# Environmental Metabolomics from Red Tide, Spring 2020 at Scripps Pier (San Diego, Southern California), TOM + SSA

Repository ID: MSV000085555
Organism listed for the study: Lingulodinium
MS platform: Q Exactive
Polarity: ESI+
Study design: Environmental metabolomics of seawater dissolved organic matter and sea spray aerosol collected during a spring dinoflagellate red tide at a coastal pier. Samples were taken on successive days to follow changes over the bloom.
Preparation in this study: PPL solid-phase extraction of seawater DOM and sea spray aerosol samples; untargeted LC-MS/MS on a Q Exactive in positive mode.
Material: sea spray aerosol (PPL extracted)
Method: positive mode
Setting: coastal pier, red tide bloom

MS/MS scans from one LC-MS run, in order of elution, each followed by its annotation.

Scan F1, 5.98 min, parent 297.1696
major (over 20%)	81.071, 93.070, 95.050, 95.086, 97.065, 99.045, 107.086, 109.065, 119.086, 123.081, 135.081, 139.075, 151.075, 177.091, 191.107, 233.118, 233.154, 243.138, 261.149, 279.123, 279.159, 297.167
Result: The ion is C16H25O5+.
Annotated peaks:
81.071 C6H9+
93.070 C7H9+
95.050 C6H7O+
95.086 C7H11+
97.065 C6H9O+
99.045 C5H7O2+ (C11H18O3 lost)
107.086 C8H11+ (C8H14O5 lost)
109.065 C7H9O+ (C9H16O4 lost)
119.086 C9H11+ (C7H14O5 lost)
139.075 C8H11O2+ (C8H14O3 lost)
151.075 C9H11O2+ (C7H14O3 lost)
177.091 C11H13O2+ (C5H12O3 lost)
191.107 C12H15O2+ (C4H10O3 lost)
233.118 C14H17O3+ (C2H8O2 lost)
233.154 C15H21O2+ (CH2O2 + H2O lost)
243.138 C16H19O2+ (3 H2O lost)
261.149 C16H21O3+ (2 H2O lost)
279.159 C16H23O4+ (H2O lost)
297.167 C16H25O5+ precursor

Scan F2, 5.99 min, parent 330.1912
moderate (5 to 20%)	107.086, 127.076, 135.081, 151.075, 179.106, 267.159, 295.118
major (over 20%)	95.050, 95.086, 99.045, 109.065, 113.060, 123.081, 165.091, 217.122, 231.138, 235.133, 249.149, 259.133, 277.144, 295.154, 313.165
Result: C16H28NO6+; most likely C16H24O6 as [M+NH4]+. No structure assigned.
Annotated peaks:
95.050 C6H7O+
95.086 C7H11+
99.045 C5H7O2+
107.086 C8H11+
109.065 C7H9O+
113.060 C6H9O2+
127.076 C7H11O2+
151.075 C9H11O2+ (C7H17NO4 lost)
165.091 C10H13O2+ (C6H15NO4 lost)
179.106 C11H15O2+ (C5H13NO4 lost)
217.122 C14H17O2+ (C2H11NO4 lost)
231.138 C15H19O2+ (CH9NO4 lost)
235.133 C14H19O3+ (C2H9NO3 lost)
249.149 C15H21O3+ (CH7NO3 lost)
259.133 C16H19O3+ (H9NO3 lost)
267.159 C15H23O4+ (CH5NO2 lost)
277.144 C16H21O4+ (2 H2O + NH3 lost)
295.154 C16H23O5+ (H2O + NH3 lost)
313.165 C16H25O6+ (NH3 lost)

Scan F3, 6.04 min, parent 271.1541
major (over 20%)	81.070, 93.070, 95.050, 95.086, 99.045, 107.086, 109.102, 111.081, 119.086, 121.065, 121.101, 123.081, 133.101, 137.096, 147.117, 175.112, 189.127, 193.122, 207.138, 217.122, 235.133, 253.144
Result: The ion is C14H23O5+.
Annotated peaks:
81.070 C6H9+ (C8H14O5 lost)
93.070 C7H9+ (C7H14O5 lost)
95.050 C6H7O+ (C8H16O4 lost)
95.086 C7H11+ (C7H12O5 lost)
99.045 C5H7O2+ (C9H16O3 lost)
107.086 C8H11+ (C6H12O5 lost)
109.102 C8H13+ (C6H10O5 lost)
111.081 C7H11O+ (C7H12O4 lost)
119.086 C9H11+ (C5H12O5 lost)
121.065 C8H9O+ (C6H14O4 lost)
147.117 C11H15+ (C3H8O5 lost)
175.112 C12H15O+ (C2H8O4 lost)
189.127 C13H17O+ (CH6O4 lost)
193.122 C12H17O2+ (C2H6O3 lost)
207.138 C13H19O2+ (CH2O2 + H2O lost)
217.122 C14H17O2+ (3 H2O lost)
235.133 C14H19O3+ (2 H2O lost)
253.144 C14H21O4+ (H2O lost)

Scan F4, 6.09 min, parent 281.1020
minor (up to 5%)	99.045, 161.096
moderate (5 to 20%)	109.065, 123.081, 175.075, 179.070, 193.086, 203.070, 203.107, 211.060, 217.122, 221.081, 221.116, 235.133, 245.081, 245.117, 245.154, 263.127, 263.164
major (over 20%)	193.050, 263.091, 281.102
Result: The ion is C14H17O6+.
Annotated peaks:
99.045 C5H7O2+ (C9H10O4 lost)
109.065 C7H9O+ (C7H8O5 lost)
161.096 C11H13O+ (C3H4O5 lost)
175.075 C11H11O2+ (C3H6O4 lost)
179.070 C10H11O3+ (C4H6O3 lost)
193.050 C10H9O4+ (C4H8O2 lost)
193.086 C11H13O3+ (C3H4O3 lost)
203.070 C12H11O3+ (C2H6O3 lost)
203.107 C13H15O2+ (CH2O4 lost)
211.060 C10H11O5+ (C4H6O lost)
221.081 C12H13O4+ (C2H4O2 lost)
245.081 C14H13O4+ (2 H2O lost)
263.091 C14H15O5+ (H2O lost)
281.102 C14H17O6+ precursor

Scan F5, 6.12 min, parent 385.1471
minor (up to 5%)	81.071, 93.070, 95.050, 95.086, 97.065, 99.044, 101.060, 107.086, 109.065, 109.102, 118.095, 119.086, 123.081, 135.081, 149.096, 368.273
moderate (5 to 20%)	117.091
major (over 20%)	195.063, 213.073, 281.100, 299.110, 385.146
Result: C16H26NaO9+; most likely C16H26O9 as [M+Na]+. No structure assigned.
Chance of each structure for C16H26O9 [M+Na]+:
CC(O)CC(=O)OC(C)CC(=O)OC(C)CC(=O)OC(C)CC(=O)O: 46%
CCC(O)C(=O)OC(CC)C(=O)OC(CC)C(=O)OC(CC)C(=O)O: 4%
other: 50%
Annotated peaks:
81.071 C6H9+
93.070 C7H9+
95.050 C6H7O+
95.086 C7H11+
97.065 C6H9O+
99.044 C5H7O2+
101.060 C5H9O2+
107.086 C8H11+
109.065 C7H9O+
109.102 C8H13+
117.091 C6H13O2+
119.086 C9H11+
195.063 C8H12NaO4+ (C8H14O5 lost)
213.073 C8H14NaO5+ (C8H12O4 lost)
281.100 C12H18NaO6+ (C4H8O3 lost)
299.110 C12H20NaO7+ (C4H6O2 lost)
385.146 C16H26NaO9+ precursor
